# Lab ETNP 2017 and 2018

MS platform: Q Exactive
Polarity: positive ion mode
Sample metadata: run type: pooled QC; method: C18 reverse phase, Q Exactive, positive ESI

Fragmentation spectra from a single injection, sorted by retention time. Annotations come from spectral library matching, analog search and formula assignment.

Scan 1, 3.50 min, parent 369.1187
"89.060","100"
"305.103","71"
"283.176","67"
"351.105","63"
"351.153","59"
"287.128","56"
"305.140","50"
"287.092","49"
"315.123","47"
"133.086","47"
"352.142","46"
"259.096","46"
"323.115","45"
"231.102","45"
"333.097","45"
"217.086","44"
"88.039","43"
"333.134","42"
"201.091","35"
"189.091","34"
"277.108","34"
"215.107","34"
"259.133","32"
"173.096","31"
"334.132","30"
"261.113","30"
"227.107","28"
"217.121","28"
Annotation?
Ion C17H21O9+, likely [M+H]+ of C17H20O9; structure open.
Peaks:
- m/z 333.097 C17H17O7+
- m/z 305.103 C16H17O6+
- m/z 287.092 C16H15O5+
- m/z 259.096 C15H15O4+
- m/z 231.102 C14H15O3+
- m/z 227.107 C15H15O2+
- m/z 217.086 C13H13O3+
- m/z 215.107 C14H15O2+
- m/z 201.091 C13H13O2+
- m/z 189.091 C12H13O2+
- m/z 173.096 C12H13O+
- m/z 133.086 C6H13O3+
- m/z 89.060 C4H9O2+

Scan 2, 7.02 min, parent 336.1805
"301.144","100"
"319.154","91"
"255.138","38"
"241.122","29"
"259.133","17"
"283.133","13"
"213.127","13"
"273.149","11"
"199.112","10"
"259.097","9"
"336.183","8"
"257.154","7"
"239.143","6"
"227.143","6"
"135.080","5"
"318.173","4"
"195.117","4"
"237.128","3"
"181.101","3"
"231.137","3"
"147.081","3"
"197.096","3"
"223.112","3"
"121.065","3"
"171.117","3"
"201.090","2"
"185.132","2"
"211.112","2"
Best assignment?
Level 3: related to the [M+NH4]+ ion of Psilostachyin B, C=C1C(=O)OC2C1CCC(C)=C1CCC(=O)OC12C, with +C3H4O (+56.0262 Da). That gives C18H22O5 ([M+NH4]+). The formula is firmer than the structure.
Peaks:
- m/z 336.183 C18H26NO5+ precursor
- m/z 319.154 C18H23O5+
- m/z 301.144 C18H21O4+
- m/z 283.133 C18H19O3+
- m/z 273.149 C17H21O3+
- m/z 259.133 C16H19O3+
- m/z 259.097 C15H15O4+
- m/z 257.154 C17H21O2+
- m/z 255.138 C17H19O2+
- m/z 241.122 C16H17O2+
- m/z 231.137 C15H19O2+
- m/z 227.143 C16H19O+
- m/z 213.127 C15H17O+
- m/z 211.112 C15H15O+
- m/z 199.112 C14H15O+
- m/z 171.117 C13H15+
- m/z 147.081 C10H11O+
- m/z 135.080 C9H11O+
- m/z 121.065 C8H9O+

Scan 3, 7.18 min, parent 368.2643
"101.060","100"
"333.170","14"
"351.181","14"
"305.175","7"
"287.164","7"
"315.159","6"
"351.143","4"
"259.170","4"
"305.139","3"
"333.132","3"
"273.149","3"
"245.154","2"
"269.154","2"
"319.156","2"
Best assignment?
Ion C17H38NO7+, likely [M+NH4]+ of C17H34O7; structure open.
Peaks:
- m/z 101.060 C5H9O2+

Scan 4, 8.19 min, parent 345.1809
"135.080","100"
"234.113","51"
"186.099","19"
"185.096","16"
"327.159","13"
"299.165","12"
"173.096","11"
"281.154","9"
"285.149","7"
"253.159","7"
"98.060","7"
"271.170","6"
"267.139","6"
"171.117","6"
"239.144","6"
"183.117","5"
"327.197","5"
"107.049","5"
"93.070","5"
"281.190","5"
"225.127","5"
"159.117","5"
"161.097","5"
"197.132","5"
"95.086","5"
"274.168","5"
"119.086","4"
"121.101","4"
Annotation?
Composition C19H25N2O4+; not identified further.
Peaks:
- m/z 285.149 C18H21O3+
- m/z 271.170 C18H23O2+
- m/z 267.139 C18H19O2+
- m/z 253.159 C18H21O+
- m/z 239.144 C17H19O+
- m/z 234.113 C13H16NO3+
- m/z 225.127 C16H17O+
- m/z 197.132 C15H17+
- m/z 185.096 C13H13O+
- m/z 183.117 C14H15+
- m/z 173.096 C12H13O+
- m/z 171.117 C13H15+
- m/z 161.097 C11H13O+
- m/z 159.117 C12H15+
- m/z 135.080 C9H11O+
- m/z 121.101 C9H13+
- m/z 119.086 C9H11+
- m/z 107.049 C7H7O+
- m/z 98.060 C5H8NO+
- m/z 95.086 C7H11+
- m/z 93.070 C7H9+

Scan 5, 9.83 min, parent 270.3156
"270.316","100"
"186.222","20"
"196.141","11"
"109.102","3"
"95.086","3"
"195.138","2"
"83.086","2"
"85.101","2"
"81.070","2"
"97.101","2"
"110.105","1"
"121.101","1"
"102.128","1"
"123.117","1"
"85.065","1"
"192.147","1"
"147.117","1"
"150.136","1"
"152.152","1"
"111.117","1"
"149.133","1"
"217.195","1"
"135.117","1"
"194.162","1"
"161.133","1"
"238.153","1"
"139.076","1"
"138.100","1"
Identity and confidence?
Composition C18H40N+; not identified further.
Peaks:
- m/z 270.316 C18H40N+ precursor
- m/z 186.222 C12H28N+
- m/z 111.117 C8H15+
- m/z 102.128 C6H16N+
- m/z 97.101 C7H13+
- m/z 85.101 C6H13+
- m/z 83.086 C6H11+

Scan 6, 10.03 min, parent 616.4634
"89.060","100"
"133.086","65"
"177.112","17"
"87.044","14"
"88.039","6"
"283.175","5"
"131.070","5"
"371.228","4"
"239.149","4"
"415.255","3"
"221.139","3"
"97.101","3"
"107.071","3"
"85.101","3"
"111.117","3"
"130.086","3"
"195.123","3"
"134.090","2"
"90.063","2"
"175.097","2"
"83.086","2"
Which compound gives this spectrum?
Composition C30H66NO11+; not identified further.
Peaks:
- m/z 371.228 C16H35O9+
- m/z 283.175 C12H27O7+
- m/z 177.112 C8H17O4+
- m/z 133.086 C6H13O3+
- m/z 131.070 C6H11O3+
- m/z 89.060 C4H9O2+
- m/z 87.044 C4H7O2+

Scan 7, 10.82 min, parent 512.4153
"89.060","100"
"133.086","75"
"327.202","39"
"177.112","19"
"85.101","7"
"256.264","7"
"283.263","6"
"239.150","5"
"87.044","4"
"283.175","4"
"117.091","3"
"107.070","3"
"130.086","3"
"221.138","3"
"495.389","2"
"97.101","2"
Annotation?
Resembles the [M+NH4]+ spectrum of Polidocanol (CCCCCCCCCCCCOCCOCCOCCOCCOCCOCCOCCOCCOCCO, m/z 600.4681); the precursor differs by -C4H8O2. That gives C26H54O8 ([M+NH4]+). Treat the relationship as a lead only.
Peaks:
- m/z 495.389 C26H55O8+
- m/z 327.202 C14H31O8+
- m/z 283.175 C12H27O7+
- m/z 239.150 C10H23O6+
- m/z 221.138 C10H21O5+
- m/z 177.112 C8H17O4+
- m/z 133.086 C6H13O3+
- m/z 117.091 C6H13O2+
- m/z 107.070 C4H11O3+
- m/z 97.101 C7H13+
- m/z 89.060 C4H9O2+
- m/z 87.044 C4H7O2+
- m/z 85.101 C6H13+

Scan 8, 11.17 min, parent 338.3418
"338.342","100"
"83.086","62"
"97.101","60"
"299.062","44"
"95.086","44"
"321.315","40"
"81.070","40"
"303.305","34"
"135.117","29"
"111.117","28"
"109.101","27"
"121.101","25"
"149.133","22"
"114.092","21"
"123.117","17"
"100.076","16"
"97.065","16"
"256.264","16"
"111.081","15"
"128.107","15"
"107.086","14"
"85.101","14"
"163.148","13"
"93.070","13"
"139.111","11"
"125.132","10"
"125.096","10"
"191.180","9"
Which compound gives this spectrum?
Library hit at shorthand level: FA 22:1 amide | C22H43NO | [M+H]+.
Peaks:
- m/z 338.342 C22H44NO+ precursor
- m/z 321.315 C22H41O+
- m/z 303.305 C22H39+
- m/z 163.148 C12H19+
- m/z 149.133 C11H17+
- m/z 139.111 C9H15O+
- m/z 135.117 C10H15+
- m/z 128.107 C7H14NO+
- m/z 125.132 C9H17+
- m/z 125.096 C8H13O+
- m/z 123.117 C9H15+
- m/z 121.101 C9H13+
- m/z 114.092 C6H12NO+
- m/z 111.117 C8H15+
- m/z 111.081 C7H11O+
- m/z 109.101 C8H13+
- m/z 107.086 C8H11+
- m/z 100.076 C5H10NO+
- m/z 97.101 C7H13+
- m/z 97.065 C6H9O+
- m/z 95.086 C7H11+
- m/z 93.070 C7H9+
- m/z 85.101 C6H13+
- m/z 83.086 C6H11+
- m/z 81.070 C6H9+

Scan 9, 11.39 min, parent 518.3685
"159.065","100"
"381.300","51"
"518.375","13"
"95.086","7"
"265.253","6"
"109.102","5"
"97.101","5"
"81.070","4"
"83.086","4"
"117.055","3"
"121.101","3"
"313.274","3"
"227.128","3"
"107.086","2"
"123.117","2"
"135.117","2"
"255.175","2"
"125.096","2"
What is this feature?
Ion C27H52NO8+, likely [M+NH4]+ of C27H48O8; structure open.
Peaks:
- m/z 518.375 C27H52NO8+ precursor
- m/z 381.300 C23H41O4+
- m/z 265.253 C18H33O+
- m/z 159.065 C7H11O4+
- m/z 109.102 C8H13+
- m/z 97.101 C7H13+
- m/z 95.086 C7H11+
- m/z 81.070 C6H9+
Chance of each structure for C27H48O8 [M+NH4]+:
- 0.45 2,3-diacetyloxypropyl 12-acetyloxyoctadecanoate, CCCCCCC(CCCCCCCCCCC(=O)OCC(COC(C)=O)OC(C)=O)OC(C)=O
- 0.07 1,3-diacetyloxypropan-2-yl 12-acetyloxyoctadecanoate, CCCCCCC(CCCCCCCCCCC(=O)OC(COC(C)=O)COC(C)=O)OC(C)=O
- 0.06 CCCCCCCC(CCCCCCCCCC(=O)OCC(COC(C)=O)OC(C)=O)OC(C)=O
- 0.04 2,3-diacetyloxypropyl 9-acetyloxyoctadecanoate, CCCCCCCCCC(CCCCCCCC(=O)OCC(COC(C)=O)OC(C)=O)OC(C)=O
- 0.03 1,3-diacetyloxypropan-2-yl 10-acetyloxyoctadecanoate, CCCCCCCCC(CCCCCCCCC(=O)OC(COC(C)=O)COC(C)=O)OC(C)=O
- 0.35 not listed

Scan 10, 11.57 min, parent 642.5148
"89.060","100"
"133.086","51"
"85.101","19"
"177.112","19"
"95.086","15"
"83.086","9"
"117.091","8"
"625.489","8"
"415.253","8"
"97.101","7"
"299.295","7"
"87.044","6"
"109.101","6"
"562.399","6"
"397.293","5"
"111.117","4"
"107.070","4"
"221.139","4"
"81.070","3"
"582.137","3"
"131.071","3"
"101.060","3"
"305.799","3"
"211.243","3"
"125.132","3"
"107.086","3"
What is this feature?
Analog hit: Polidocanol | CCCCCCCCCCCCOCCOCCOCCOCCOCCOCCOCCOCCOCCO | [M+NH4]+ | delta +42.0470 | +C3H6. That gives C33H68O10 ([M+NH4]+). The scaffold is a hypothesis.
Peaks:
- m/z 625.489 C33H69O10+
- m/z 415.253 C18H39O10+
- m/z 299.295 C19H39O2+
- m/z 177.112 C8H17O4+
- m/z 133.086 C6H13O3+
- m/z 131.071 C6H11O3+
- m/z 125.132 C9H17+
- m/z 117.091 C6H13O2+
- m/z 111.117 C8H15+
- m/z 107.070 C4H11O3+
- m/z 97.101 C7H13+
- m/z 89.060 C4H9O2+
- m/z 87.044 C4H7O2+
- m/z 85.101 C6H13+
- m/z 83.086 C6H11+

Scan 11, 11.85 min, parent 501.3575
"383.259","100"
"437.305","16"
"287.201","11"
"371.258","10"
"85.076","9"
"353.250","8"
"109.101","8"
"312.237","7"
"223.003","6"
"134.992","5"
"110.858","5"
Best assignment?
Composition C31H49O5+; not identified further.
Peaks:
- m/z 437.305 C29H41O3+
- m/z 383.259 C25H35O3+
- m/z 371.258 C24H35O3+
- m/z 287.201 C19H27O2+
- m/z 109.101 C8H13+
